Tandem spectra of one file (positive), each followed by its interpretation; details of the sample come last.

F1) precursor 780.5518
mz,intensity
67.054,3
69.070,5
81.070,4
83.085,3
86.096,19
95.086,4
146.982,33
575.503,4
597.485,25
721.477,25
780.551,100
C42H80NNaO8P+; most likely C42H80NO8P as [M+Na]+. No structure assigned. Estimated probability 0.97.
Peak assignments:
67.054 = C5H7+
69.070 = C5H9+
81.070 = C6H9+
83.085 = C6H11+
86.096 = C5H12N+
95.086 = C7H11+
146.982 = C2H5NaO4P+
575.503 = C37H67O4+
721.477 = C39H71NaO8P+ (loss of C3H9N)
780.551 = precursor

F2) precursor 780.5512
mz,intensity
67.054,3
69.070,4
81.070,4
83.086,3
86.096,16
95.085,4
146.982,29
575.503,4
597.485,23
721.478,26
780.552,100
C42H80NNaO8P+; most likely C42H80NO8P as [M+Na]+. No structure assigned. Likely class: Glycerophospholipids. Estimated probability 0.97.
Peak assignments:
67.054 = C5H7+
69.070 = C5H9+
81.070 = C6H9+
83.086 = C6H11+
86.096 = C5H12N+
95.085 = C7H11+
146.982 = C2H5NaO4P+
575.503 = C37H67O4+
721.478 = C39H71NaO8P+ (loss of C3H9N)
780.552 = precursor

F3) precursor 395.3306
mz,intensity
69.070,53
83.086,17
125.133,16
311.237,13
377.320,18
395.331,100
The ion is C28H43O+. Estimated probability 1.00.
Peak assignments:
69.070 = C5H9+
83.086 = C6H11+
125.133 = C9H17+
311.237 = C22H31O+ (loss of C6H12)
377.320 = C28H41+ (loss of H2O)
395.331 = precursor

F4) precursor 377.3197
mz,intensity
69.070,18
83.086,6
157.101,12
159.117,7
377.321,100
The ion is C28H41+. Likely class: Steroids and steroid derivatives. Estimated probability 0.99.
Peak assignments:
69.070 = C5H9+
83.086 = C6H11+
157.101 = C12H13+
159.117 = C12H15+
377.321 = precursor

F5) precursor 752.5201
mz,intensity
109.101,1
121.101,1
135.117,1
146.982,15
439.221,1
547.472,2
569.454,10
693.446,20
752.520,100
C40H76NNaO8P+; most likely C40H76NO8P as [M+Na]+. No structure assigned. Likely class: Glycerophospholipids. Estimated probability 0.96.
Peak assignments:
121.101 = C9H13+
135.117 = C10H15+
146.982 = C2H5NaO4P+
547.472 = C35H63O4+
693.446 = C37H67NaO8P+ (loss of C3H9N)
752.520 = precursor

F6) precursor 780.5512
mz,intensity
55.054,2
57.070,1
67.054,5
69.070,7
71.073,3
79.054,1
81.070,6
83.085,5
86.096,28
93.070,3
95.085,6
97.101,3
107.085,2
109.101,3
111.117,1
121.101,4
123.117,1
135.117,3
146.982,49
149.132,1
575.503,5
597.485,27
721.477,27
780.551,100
The ion is C42H80NNaO8P+. Estimated probability 0.96.
Peak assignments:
55.054 = C4H7+
67.054 = C5H7+
69.070 = C5H9+
81.070 = C6H9+
83.085 = C6H11+
86.096 = C5H12N+
93.070 = C7H9+
95.085 = C7H11+
97.101 = C7H13+
109.101 = C8H13+
121.101 = C9H13+
135.117 = C10H15+
146.982 = C2H5NaO4P+
721.477 = C39H71NaO8P+ (loss of C3H9N)
780.551 = precursor

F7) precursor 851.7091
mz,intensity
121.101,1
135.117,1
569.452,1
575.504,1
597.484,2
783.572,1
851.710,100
C53H96NaO6+; most likely C53H96O6 as [M+Na]+. No structure assigned. Likely class: Glycerolipids. Estimated probability 0.99.
Peak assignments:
121.101 = C9H13+
135.117 = C10H15+
569.452 = C35H62NaO4+
575.504 = C37H67O4+
597.484 = C37H66NaO4+
851.710 = precursor

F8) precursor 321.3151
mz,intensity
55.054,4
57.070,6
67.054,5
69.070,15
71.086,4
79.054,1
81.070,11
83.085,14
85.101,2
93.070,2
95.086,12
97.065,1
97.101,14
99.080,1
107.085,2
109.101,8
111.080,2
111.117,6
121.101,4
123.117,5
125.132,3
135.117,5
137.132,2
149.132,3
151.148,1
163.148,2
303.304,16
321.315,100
The ion is C22H41O+. May be an in-source fragment. Estimated probability 1.00.
Peak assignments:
55.054 = C4H7+
57.070 = C4H9+
67.054 = C5H7+
69.070 = C5H9+
71.086 = C5H11+
79.054 = C6H7+
81.070 = C6H9+
83.085 = C6H11+
85.101 = C6H13+
93.070 = C7H9+
95.086 = C7H11+
97.065 = C6H9O+
97.101 = C7H13+
99.080 = C6H11O+
107.085 = C8H11+
109.101 = C8H13+
111.080 = C7H11O+
111.117 = C8H15+
121.101 = C9H13+
123.117 = C9H15+
125.132 = C9H17+
135.117 = C10H15+
137.132 = C10H17+
149.132 = C11H17+
151.148 = C11H19+
163.148 = C12H19+
303.304 = C22H39+ (loss of H2O)
321.315 = precursor
